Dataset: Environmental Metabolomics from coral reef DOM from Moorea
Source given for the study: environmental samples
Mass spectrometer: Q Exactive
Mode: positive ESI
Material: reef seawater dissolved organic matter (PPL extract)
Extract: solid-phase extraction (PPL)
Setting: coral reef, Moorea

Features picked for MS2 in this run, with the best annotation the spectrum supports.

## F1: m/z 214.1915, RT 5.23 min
strong (>30%): 214.1915 [C11H24N3O+ precursor]
medium (5-30%): 154.1591 [C10H20N+ loss of CH4N2O] 196.1810 [C11H22N3+ loss of H2O] 85.0762 [C4H9N2+]
weak (<5%): 182.1177 167.1544 [C10H19N2+ loss of CH5NO] 179.1545 [C11H19N2+ loss of H2O + NH3] 152.1434 [C10H18N+ loss of CH6N2O] 141.0006 155.1432 [C10H19O+ loss of CH5N3] 112.0870 [C5H10N3+] 186.0913 95.0855 [C7H11+] 158.0275
Which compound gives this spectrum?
Likely formula C11H23N3O ([M+H]+, ion C11H24N3O+).

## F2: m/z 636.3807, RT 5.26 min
strong (>30%): 117.0547 [C5H9O3+] 89.0598 [C4H9O2+] 133.0860 [C6H13O3+]
medium (5-30%): 86.0966 161.0809 [C7H13O4+] 177.1124 [C8H17O4+] 120.0809 87.0443 [C4H7O2+] 129.1024 84.0809 116.0705
weak (<5%): 283.1417 136.0761 84.0445
Annotation?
The ion is C27H58NO15+. Likely class: Carboxylic acids and derivatives.

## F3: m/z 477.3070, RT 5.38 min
strong (>30%): 86.0966 [C5H12N+] 213.1598 [C11H21N2O2+] 185.1650 [C10H21N2O+] 265.1546 [C14H21N2O3+]
medium (5-30%): 166.0863 [C9H12NO2+] 120.0807 [C8H10N+] 312.2272 [C16H30N3O3+] 331.2093 459.1633 171.1493 [C9H19N2O+] 84.0809 [C5H10N+] 161.0963 [C11H13O+] 199.1440 [C10H19N2O2+] 91.0542 [C7H7+]
What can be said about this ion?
Likely formula C25H40N4O5 ([M+H]+, ion C25H41N4O5+). Likely class: Polypeptides.
Chance of each structure for C25H40N4O5 [M+H]+: 11% CC(C)CC(N)C(=O)NC(C(=O)NC(C(=O)NC(Cc1ccccc1)C(=O)O)C(C)C)C(C)C (in silico); 7% CCC(C)C(N)C(=O)NC(C(=O)NC(C(=O)NC(Cc1ccccc1)C(=O)O)C(C)C)C(C)C (in silico); 82% not listed

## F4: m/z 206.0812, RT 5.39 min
strong (>30%): 146.0601 [C9H8NO+ loss of C2H4O2]
medium (5-30%): 206.0814 [C11H12NO3+ precursor] 174.0551 [C10H8NO2+ loss of CH4O] 88.0394 [C3H6NO2+]
weak (<5%): 99.0441 188.0702
Identity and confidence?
Likely formula C11H11NO3 ([M+H]+, ion C11H12NO3+).

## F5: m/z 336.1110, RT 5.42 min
strong (>30%): 115.0390 [C5H7O3+] 119.0163 [C4H7O2S+]
medium (5-30%): 205.0530 [C8H13O4S+] 276.0900 [C11H18NO5S+ loss of C2H4O2] 212.0377 319.1546 244.0633 [C10H14NO4S+ loss of C3H8O3] 318.1375 87.0443 [C4H7O2+] 318.1712 162.0581 [C6H12NO2S+] 304.0842 [C12H18NO6S+ loss of CH4O] 319.1174 300.1965
Annotation?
Likely formula C13H21NO7S ([M+H]+, ion C13H22NO7S+). Likely class: Carboxylic acids and derivatives.
Chance of each structure for C13H21NO7S [M+H]+: 17% COC(=O)CCSCC(NC(=O)CCC(=O)OC)C(=O)OC (in silico); 83% not listed

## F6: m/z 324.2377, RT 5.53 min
strong (>30%): 115.0754 [C6H11O2+]
medium (5-30%): 97.0648 [C6H9O+] 117.0910 [C6H13O2+] 307.1546
weak (<5%): 173.1174 [C9H17O3+] 289.1434 306.1362 292.1183 175.1330 306.1725 307.1183 184.9916 75.0442 261.1478
Identity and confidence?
Likely formula C15H30O6 ([M+NH4]+, ion C15H34NO6+).

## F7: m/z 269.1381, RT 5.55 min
strong (>30%): 269.1378 [C14H21O5+ precursor] 251.1277 [C14H19O4+ loss of H2O] 223.1326 [C13H19O3+ loss of CH2O2]
medium (5-30%): 167.0703 205.1226 [C13H17O2+ loss of CH2O2 + H2O] 233.1173 [C14H17O3+ loss of 2 H2O] 127.0754 [C7H11O2+] 121.0648 [C8H9O+] 149.0598 [C9H9O2+] 123.0804 [C8H11O+] 191.1065 [C12H15O2+ loss of C2H6O3] 207.1379 [C13H19O2+ loss of CH2O3] 139.0753 [C8H11O2+] 149.0960 [C10H13O+]
Which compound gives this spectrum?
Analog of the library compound (CC(C(=O)O)=C1CCC2(C)CCC(O)C(C)C2C1=O); mass difference +1.9793, +O -CH2. (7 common, 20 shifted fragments) Ion C14H21O5+, neutral C14H20O5. The formula is firmer than the structure.

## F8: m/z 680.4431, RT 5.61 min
strong (>30%): 89.0598 [C4H9O2+] 133.0859 [C6H13O3+]
medium (5-30%): 99.0805 [C6H11O+] 177.1122 [C8H17O4+] 87.0442 [C4H7O2+] 663.4174 [C30H63O15+ loss of NH3] 143.1068 [C8H15O2+] 283.1748 [C12H27O7+] 131.0704 [C6H11O3+] 81.0701 [C6H9+]
weak (<5%): 187.1327 [C10H19O3+] 239.1489 [C10H23O6+] 113.0961 [C7H13O+] 327.2014
Annotation?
Likely formula C30H62O15 ([M+NH4]+, ion C30H66NO15+). Likely class: Organooxygen compounds.
Chance of each structure for C30H62O15 [M+NH4]+: 10% CCC(COCCOCCOCCOCCO)(COCCOCCOCCOCCO)COCCOCCOCCOCCO (in silico); 4% OCCOCCOCCOCCOCCOCCOCCCCOCCOCCOCCOCCOCCOCCOCCO; 86% not listed

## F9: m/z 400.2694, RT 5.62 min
strong (>30%): 400.2706 [C21H38NO6+ precursor] 85.0285 [C4H5O2+]
medium (5-30%): 161.1325 [C12H17+] 81.0700 [C6H9+] 365.1612 119.0855 [C9H11+] 95.0855 [C7H11+] 347.1501 213.0751 [C10H13O5+] 179.1430 [C12H19O+] 319.1551 109.0648 [C7H9O+] 383.1726 99.0804 [C6H11O+]
Best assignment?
acylcarnitine; CAR 14:2;O2; C21H37NO6; [M+H]+.

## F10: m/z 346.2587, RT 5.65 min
strong (>30%): 85.0286 [C4H5O2+] 346.2594 [C18H36NO5+ precursor] 99.0441 [C5H7O2+]
medium (5-30%): 269.1747 [C15H25O4+ loss of C3H11NO] 167.1431 [C11H19O+] 149.1323 [C11H17+] 265.1073 311.1491 221.1176 179.1067 [C11H15O2+] 283.1183 293.1388 328.1591 107.0855 [C8H11+]
Best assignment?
Level 3: CAR 11:0;O | C18H35NO5 | [M+H]+.

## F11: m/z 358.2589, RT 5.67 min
strong (>30%): 99.0441 [C5H7O2+]
medium (5-30%): 85.0285 [C4H5O2+] 323.1513 86.0965 [C5H12N+] 305.1404 299.1851 [C16H27O5+ loss of C3H9N] 309.1358 95.0855 [C7H11+] 341.1627 277.1457 185.1647 263.1296 323.1147
weak (<5%): 276.1952 [C17H26NO2+ loss of C2H10O3]
What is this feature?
The ion is C19H36NO5+.

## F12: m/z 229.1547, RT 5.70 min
strong (>30%): 197.1285 [C10H17N2O2+ loss of CH4O]
medium (5-30%): 229.1543 [C11H21N2O3+ precursor] 179.1179 [C10H15N2O+ loss of CH6O2]
weak (<5%): 109.1012 95.0855 136.1121 154.1226 150.0631 137.0961
Best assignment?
Likely formula C11H20N2O3 ([M+H]+, ion C11H21N2O3+). Likely class: Fatty Acyls.
Chance of each structure for C11H20N2O3 [M+H]+: 46% Desthiobiotin methyl ester, COC(=O)CCCCCC1NC(=O)NC1C; 54% not listed

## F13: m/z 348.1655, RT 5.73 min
strong (>30%): 281.1018 [C14H17O6+ loss of CH9NO2] 299.1122 [C14H19O7+ loss of CH7NO] 137.0597 [C8H9O2+] 255.0862 [C12H15O6+ loss of C3H11NO2] 239.0915 [C12H15O5+]
medium (5-30%): 221.0811 [C12H13O4+] 205.0860 [C12H13O3+] 237.1122 [C13H17O4+] 253.1069 [C13H17O5+ loss of C2H9NO3] 109.0648 [C7H9O+] 203.0702 [C12H11O3+] 235.0965 [C13H15O4+] 193.0860 175.0754 [C11H11O2+]
Identity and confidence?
Likely formula C15H22O8 ([M+NH4]+, ion C15H26NO8+).

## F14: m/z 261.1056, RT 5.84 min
strong (>30%): 165.0482 [C8H9N2S+ loss of C6H8O] 261.1055 [C14H17N2OS+ precursor]
medium (5-30%): 164.0403
weak (<5%): 138.0913 [C8H12NO+] 97.0647 201.1413 173.0955 201.0888
Best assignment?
Tentative composition C14H17N2OS+.

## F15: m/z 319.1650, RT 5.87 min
strong (>30%): 164.0707 [C9H10NO2+] 136.0758 [C8H10NO+] 100.1121 [C6H14N+]
medium (5-30%): 152.0707 [C8H10NO2+] 196.0968 [C10H14NO3+] 150.0551 [C8H8NO2+] 287.1386 [C16H19N2O3+ loss of CH4O] 122.0600 [C7H8NO+] 84.0809 [C5H10N+] 184.0969 [C9H14NO3+]
weak (<5%): 124.0758 [C7H10NO+] 138.0913 182.0812 274.2527
What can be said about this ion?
Likely formula C17H22N2O4 ([M+H]+, ion C17H23N2O4+).

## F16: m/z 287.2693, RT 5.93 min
strong (>30%): 228.1961 [C13H26NO2+ loss of C3H9N] 210.1856 [C13H24NO+ loss of C3H11NO]
medium (5-30%): 98.0602 [C5H8NO+] 193.1224 86.0602 [C4H8NO+] 137.0599 165.1276 133.1012 [C10H13+]
weak (<5%): 107.0857 [C8H11+] 287.2661 [C16H35N2O2+ precursor] 119.0857 [C9H11+] 105.0699 [C8H9+] 93.0699 131.0856
What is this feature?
The ion is C16H35N2O2+.

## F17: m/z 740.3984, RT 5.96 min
strong (>30%): 86.0966 [C5H12N+] 120.0809 [C8H10N+] 185.1651 [C10H21N2O+] 213.1598 [C11H21N2O2+] 177.1027 [C10H13N2O+] 306.1442 [C15H20N3O4+]
medium (5-30%): 205.0983 270.1819 [C13H24N3O3+] 166.0860 [C9H12NO2+] 262.1188 [C13H16N3O3+] 159.0772 [C6H11N2O3+] 510.2346 [C26H32N5O6+] 129.1024 [C6H13N2O+] 363.1675 [C19H25NO6+•]
Annotation?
Likely formula C37H53N7O9 ([M+H]+, ion C37H54N7O9+). Likely class: Polypeptides.

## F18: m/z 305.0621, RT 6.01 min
strong (>30%): 257.0592 [C10H13N2O4S+ loss of CH4S]
medium (5-30%): 140.0165 [C6H6NOS+] 144.0657 [C6H10NO3+] 112.0394 [C5H6NO2+] 211.0717 [C9H11N2O4+ loss of C2H6S2] 142.0322 [C6H8NOS+] 156.0657 [C7H10NO3+] 84.0446 [C4H6NO+] 168.0114 [C7H6NO2S+] 188.0201 [C7H10NOS2+] 287.1287
weak (<5%): 171.1169 273.0865 259.1329
Annotation?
The ion is C11H17N2O4S2+.

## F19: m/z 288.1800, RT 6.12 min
strong (>30%): 85.0286 [C4H5O2+] 114.0914 [C6H12NO+]
medium (5-30%): 229.1436 [C12H21O4+ loss of C2H5NO] 224.1284 [C12H18NO3+ loss of C2H8O2] 256.1544 [C13H22NO4+ loss of CH4O] 96.0808 [C6H10N+] 206.1178 [C12H16NO2+ loss of C2H10O3] 129.0910 [C7H13O2+] 228.1597 [C12H22NO3+ loss of C2H4O2]
weak (<5%): 146.1176 111.0441 288.1838 [C14H26NO5+ precursor] 178.1227 144.1021
Which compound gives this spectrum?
acylcarnitine; CAR 7:1;O; C14H25NO5; [M+H]+. The places of the oxygens and of any double bond are not determined.

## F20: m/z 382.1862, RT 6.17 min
strong (>30%): 347.1492 [C19H23O6+ loss of H2O + NH3] 365.1595 [C19H25O7+ loss of NH3] 350.1239 301.1434 [C18H21O4+ loss of CH7NO3] 319.1541 [C18H23O5+ loss of CH5NO2] 87.0442 [C4H7O2+] 329.1380 [C19H21O5+ loss of 2 H2O + NH3] 347.1864 287.1278 [C17H19O4+ loss of C2H9NO3] 382.1839 [C19H28NO7+ precursor]
medium (5-30%): 329.1752 155.0704 [C8H11O3+] 273.1487 [C17H21O3+] 305.1386 [C17H21O5+ loss of C2H7NO2]
Best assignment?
Likely formula C19H24O7 ([M+NH4]+, ion C19H28NO7+).

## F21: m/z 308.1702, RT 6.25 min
strong (>30%): 119.0704 [C5H11O3+] 101.0598 [C5H9O2+] 87.0442 [C4H7O2+] 155.0705 [C8H11O3+] 173.0811 [C8H13O4+] 205.1071 [C9H17O5+]
medium (5-30%): 272.1655 290.1409 276.1235 290.1764 187.0968 [C9H15O4+] 262.1466 248.1283 156.0328
Which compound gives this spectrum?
Likely formula C13H22O7 ([M+NH4]+, ion C13H26NO7+).
Chance of each structure for C13H22O7 [M+NH4]+: 51% COC(=O)CC(C)OC(=O)CC(C)OC(=O)CC(C)O; 49% not listed

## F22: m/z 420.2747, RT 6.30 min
strong (>30%): 402.2647 [C24H36NO4+ loss of H2O] 342.2435 [C22H32NO2+ loss of C2H6O3] 155.0705 [C8H11O3+] 420.2748 [C24H38NO5+ precursor] 199.0966 [C10H15O4+]
medium (5-30%): 403.1757 216.1747 [C15H22N+] 107.0857 [C8H11+] 385.1650 79.0544 [C6H7+] 190.1588 [C13H20N+] 93.0700 [C7H9+] 95.0495 [C6H7O+] 105.0701 [C8H9+]
What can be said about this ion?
Likely formula C24H37NO5 ([M+H]+, ion C24H38NO5+).

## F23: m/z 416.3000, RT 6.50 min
strong (>30%): 416.3012 [C22H42NO6+ precursor]
medium (5-30%): 177.1637 [C13H21+] 95.0855 [C7H11+] 85.0285 [C4H5O2+] 195.1743 [C13H23O+] 121.1012 [C9H13+] 81.0701 [C6H9+] 107.0856 [C8H11+] 135.1167 [C10H15+] 99.0441 [C5H7O2+] 93.0699 [C7H9+] 109.1012 [C8H13+] 381.1481 381.1981
Best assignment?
[M+H]+ of CAR 15:1;O2, C22H41NO6 (rule-based lipid annotation).

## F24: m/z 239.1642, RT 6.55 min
strong (>30%): 239.1628 [C14H23O3+ precursor] 221.1535 [C14H21O2+ loss of H2O] 193.1587 [C13H21O+ loss of CH2O2]
medium (5-30%): 119.0855 [C9H11+] 179.1067 [C11H15O2+ loss of C3H8O] 207.1015 133.1011 [C10H13+] 161.0960 [C11H13O+ loss of C3H10O2] 221.1190 137.0961 [C9H13O+] 95.0855 [C7H11+] 109.1011 [C8H13+] 105.0698 [C8H9+] 123.0804 [C8H11O+]
What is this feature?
Level 3: related to the [M+H-H2O]+ ion of 5-hydroxyculmorin, CC1(C)C(O)CCC2(C)C3C(O)CC2(C)C(O)C31, with +O -CH2 (+1.9793 Da). 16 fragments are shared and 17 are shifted. Ion formula C14H23O3+. Treat the relationship as a lead only.

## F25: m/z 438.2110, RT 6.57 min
strong (>30%): 403.1741 [C22H27O7+ loss of H2O + NH3] 421.1890 357.1693 [C21H25O5+ loss of CH7NO3] 375.1822 385.1611 339.1590 [C21H23O4+ loss of CH9NO4] 343.1542 [C20H23O5+ loss of C2H9NO3] 389.1606 [C21H25O7+ loss of CH7NO] 297.1481 [C19H21O3+]
medium (5-30%): 311.1635 [C20H23O3+] 371.1490 [C21H23O6+ loss of CH9NO2] 325.1431 [C20H21O4+] 361.1649 [C20H25O6+ loss of C2H7NO2] 315.1581
Which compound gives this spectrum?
Likely formula C22H28O8 ([M+NH4]+, ion C22H32NO8+).

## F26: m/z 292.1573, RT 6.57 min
strong (>30%): 153.1274 [C10H17O+] 130.0499 [C5H8NO3+] 275.1301 135.1168 [C10H15+] 122.0270 [C3H8NO2S+] 292.1566 [C13H26NO4S+ precursor] 143.0890 [C8H15S+]
medium (5-30%): 164.0378 [C5H10NO3S+] 107.0856 [C8H11+] 171.1380 [C10H19O2+] 84.0445 [C4H6NO+] 93.0699 [C7H9+] 97.0648 [C6H9O+] 95.0854 [C7H11+]
Which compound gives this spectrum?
Likely formula C13H25NO4S ([M+H]+, ion C13H26NO4S+).

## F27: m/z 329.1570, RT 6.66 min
strong (>30%): 329.1567 [C14H26NaO7+ precursor]
medium (5-30%): 229.1410 [C10H22NaO4+] 270.2060
weak (<5%): 269.2005 95.0854 [C7H11+] 81.0700 [C6H9+] 119.0856 [C9H11+] 93.0699 [C7H9+] 102.0549 109.0647 [C7H9O+] 294.1410 173.0961 [C12H13O+] 191.1073 [C12H15O2+] 283.1682
Best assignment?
The ion is C14H26NaO7+. This ion alone may not settle the call.

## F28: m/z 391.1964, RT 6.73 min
strong (>30%): 187.0966 [C9H15O4+] 111.0441 [C6H7O2+]
medium (5-30%): 129.0547 [C6H9O3+] 149.0236 [C8H5O3+] 245.1380 [C12H21O5+] 101.0598 [C5H9O2+] 83.0492 [C5H7O+] 345.1701 373.1645 327.1587 188.0707 299.1642 373.1950 359.1495
What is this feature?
The ion is C18H31O9+. This ion alone may not settle the call.

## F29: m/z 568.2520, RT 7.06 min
strong (>30%): 291.1951 [C18H27O3+] 137.0597 [C8H9O2+] 365.2324 [C21H33O5+] 309.2056 [C18H29O4+] 445.1988 [C21H34O8P+]
medium (5-30%): 245.1900 [C17H25O+] 263.2004 [C17H27O2+] 88.0394 [C3H6NO2+] 111.0440 [C6H7O2+] 217.1952 [C16H25+] 378.2277 [C21H32NO5+] 106.0499 [C3H8NO3+] 532.2303 [C24H39NO10P+ loss of 2 H2O] 147.1169 [C11H15+]
Identity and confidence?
Likely formula C24H42NO12P ([M+H]+, ion C24H43NO12P+).

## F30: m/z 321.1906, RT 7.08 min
strong (>30%): 159.0653 [C7H11O4+] 89.0598 [C4H9O2+] 101.0962 [C6H13O+]
medium (5-30%): 99.0440 [C5H7O2+] 189.1483 [C10H21O3+] 303.1588 115.0390 [C5H7O3+] 87.0441 [C4H7O2+] 207.1591 [C10H23O4+] 151.0966 [C6H15O4+] 257.1535 133.0858 [C6H13O3+] 83.0857 [C6H11+] 261.1484
Identity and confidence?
Likely formula C15H28O7 ([M+H]+, ion C15H29O7+).

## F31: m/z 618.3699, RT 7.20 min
strong (>30%): 117.0547 [C5H9O3+]
medium (5-30%): 115.0754 [C6H11O2+] 161.0813 [C7H13O4+] 89.0598 [C4H9O2+]
weak (<5%): 618.3643 [C27H56NO14+ precursor] 87.0440 184.0735 133.0860 117.0910 501.2462 104.1070 86.0966
Annotation?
Likely formula C27H52O14 ([M+NH4]+, ion C27H56NO14+).
Chance of each structure for C27H52O14 [M+NH4]+: 27% C=COCCOCCOCCOCCOCCOCCOCCOCCOCCOCCOCCOCC(=O)OC; 8% C=COCCOCCOCCOCCOCCOCCOCCOCCOCCOCCOCCOCCC(=O)O; 5% CCCC(=O)OCCOCCOCCOCCOCCOCCOCCOCCOCCOCCOCC(=O)OC; 60% not listed

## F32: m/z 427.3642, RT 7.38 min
strong (>30%): 427.3642 [C23H47N4O3+ precursor]
medium (5-30%): 322.2738 [C20H36NO2+] 170.1540 [C10H20NO+] 152.1434 [C10H18N+] 340.2850 [C20H38NO3+ loss of C3H9N3] 212.1758 [C11H22N3O+] 364.2962 [C21H38N3O2+ loss of C2H9NO]
weak (<5%): 153.1275 [C10H17O+] 339.3008 [C20H39N2O2+ loss of C3H8N2O] 410.3383 [C23H44N3O3+ loss of NH3] 321.2901 [C20H37N2O+] 347.2697 107.0854 [C8H11+] 304.2632 [C20H34NO+]
Identity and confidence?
Tentative composition C23H47N4O3+.

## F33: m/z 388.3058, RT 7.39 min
strong (>30%): 99.0440 [C5H7O2+] 388.3064 [C21H42NO5+ precursor]
medium (5-30%): 85.0285 [C4H5O2+] 311.2207 [C18H31O4+ loss of C3H11NO] 113.0596 [C6H9O2+]
weak (<5%): 339.1451 329.2320 293.1382 347.1472 353.1608 321.1338 95.0855 307.1544 81.0700
Annotation?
The ion is C21H42NO5+.
